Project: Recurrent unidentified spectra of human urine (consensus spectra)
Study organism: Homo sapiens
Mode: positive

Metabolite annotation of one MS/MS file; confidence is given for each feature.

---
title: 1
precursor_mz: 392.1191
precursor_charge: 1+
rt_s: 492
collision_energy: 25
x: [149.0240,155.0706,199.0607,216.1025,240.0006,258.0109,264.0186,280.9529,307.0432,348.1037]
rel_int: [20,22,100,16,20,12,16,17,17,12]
annotation: ["C8H5O3+","C8H11O3+","C9H11O5+ (C6H11NO6 lost)","C13H14NO2+ (C2H8O9 lost)",null,null,null,null,null,null]
ID: Likely formula C15H18O11 ([M+NH4]+, ion C15H22NO11+).
Candidates for C15H18O11 [M+NH4]+, with the chance of each: Syringic acid glucuronide, COc1cc(C(=O)O)cc(OC)c1OC1OC(C(=O)O)C(O)C(O)C1O: 8% | COc1cc(C(=O)OC2OC(C(=O)O)C(O)C(O)C2O)cc(OC)c1O (in silico): 3% | none of these: 89%

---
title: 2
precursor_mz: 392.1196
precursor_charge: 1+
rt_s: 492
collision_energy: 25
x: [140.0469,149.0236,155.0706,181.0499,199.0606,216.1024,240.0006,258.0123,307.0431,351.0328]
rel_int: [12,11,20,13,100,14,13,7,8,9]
annotation: ["C7H8O3+•","C8H5O3+","C8H11O3+","C9H9O4+","C9H11O5+ (C6H11NO6 lost)","C13H14NO2+ (C2H8O9 lost)",null,null,null,null]
ID: Likely formula C15H18O11 ([M+NH4]+, ion C15H22NO11+).
Candidates for C15H18O11 [M+NH4]+, with the chance of each: Syringic acid glucuronide, COc1cc(C(=O)O)cc(OC)c1OC1OC(C(=O)O)C(O)C(O)C1O: 8% | COc1cc(C(=O)OC2OC(C(=O)O)C(O)C(O)C2O)cc(OC)c1O (in silico): 3% | none of these: 89%

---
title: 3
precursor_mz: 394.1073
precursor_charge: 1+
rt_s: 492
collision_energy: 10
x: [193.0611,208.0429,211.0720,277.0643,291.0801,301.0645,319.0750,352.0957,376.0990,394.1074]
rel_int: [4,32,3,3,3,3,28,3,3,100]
annotation: ["C9H9N2O3+","C10H10NO2S+ (C7H10N2O4 lost)","C9H11N2O4+ (C8H9NO2S lost)","C13H13N2O3S+ (C4H7NO3 lost)","C14H15N2O3S+ (C3H5NO3 lost)","C15H13N2O3S+ (C2H7NO3 lost)","C15H15N2O4S+ (C2H5NO2 lost)","C15H18N3O5S+ (C2H2O lost)",null,"precursor"]
ID: Likely formula C17H19N3O6S ([M+H]+, ion C17H20N3O6S+). Class: Carboxylic acids and derivatives.

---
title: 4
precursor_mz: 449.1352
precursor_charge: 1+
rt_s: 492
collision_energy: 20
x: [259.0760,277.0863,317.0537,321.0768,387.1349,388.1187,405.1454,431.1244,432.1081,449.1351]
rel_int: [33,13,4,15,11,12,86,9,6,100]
annotation: ["C18H11O2+ (C6H10N2O5 lost)","C18H13O3+ (C6H8N2O4 lost)",null,"C19H13O5+ (C5H8N2O2 lost)","C23H19N2O4+ (CH2O3 lost)","C23H18NO5+ (CH3NO2 lost)","C23H21N2O5+ (CO2 lost)","C24H19N2O6+ (H2O lost)","C24H18NO7+ (NH3 lost)","precursor"]
ID: Level 4: C24H20N2O7 | [M+H]+.

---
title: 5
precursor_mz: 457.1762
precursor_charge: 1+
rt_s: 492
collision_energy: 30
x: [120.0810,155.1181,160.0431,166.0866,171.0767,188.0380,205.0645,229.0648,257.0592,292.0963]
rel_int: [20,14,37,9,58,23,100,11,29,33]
annotation: ["C8H10N+","C8H15N2O+","C6H10NO2S+","C9H12NO2+","C7H11N2O3+","C7H10NO3S+",null,null,"C10H13N2O4S+",null]
ID: Likely formula C19H28N4O7S ([M+H]+, ion C19H29N4O7S+).

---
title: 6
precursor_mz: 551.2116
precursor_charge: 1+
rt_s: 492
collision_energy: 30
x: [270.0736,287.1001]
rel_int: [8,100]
annotation: ["C13H13NNaO4+","C13H16N2NaO4+"]
ID: Composition C26H32N4NaO8+; not identified further. Class: Carboxylic acids and derivatives.

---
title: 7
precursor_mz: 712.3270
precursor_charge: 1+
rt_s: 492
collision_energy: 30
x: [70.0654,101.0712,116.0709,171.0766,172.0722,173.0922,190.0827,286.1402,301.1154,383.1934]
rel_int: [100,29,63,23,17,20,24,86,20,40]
annotation: ["C4H8N+","C4H9N2O+","C5H10NO2+","C7H11N2O3+","C6H10N3O3+","C7H13N2O3+","C6H12N3O4+","C12H20N3O5+",null,null]
ID: Likely formula C29H45N9O12 ([M+H]+, ion C29H46N9O12+).

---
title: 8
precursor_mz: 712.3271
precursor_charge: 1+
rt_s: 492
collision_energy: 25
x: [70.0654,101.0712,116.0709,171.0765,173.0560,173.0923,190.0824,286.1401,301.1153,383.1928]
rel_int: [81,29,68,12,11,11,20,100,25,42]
annotation: ["C4H8N+","C4H9N2O+","C5H10NO2+","C7H11N2O3+","C6H9N2O4+","C7H13N2O3+","C6H12N3O4+","C12H20N3O5+",null,null]
ID: Likely formula C29H45N9O12 ([M+H]+, ion C29H46N9O12+).
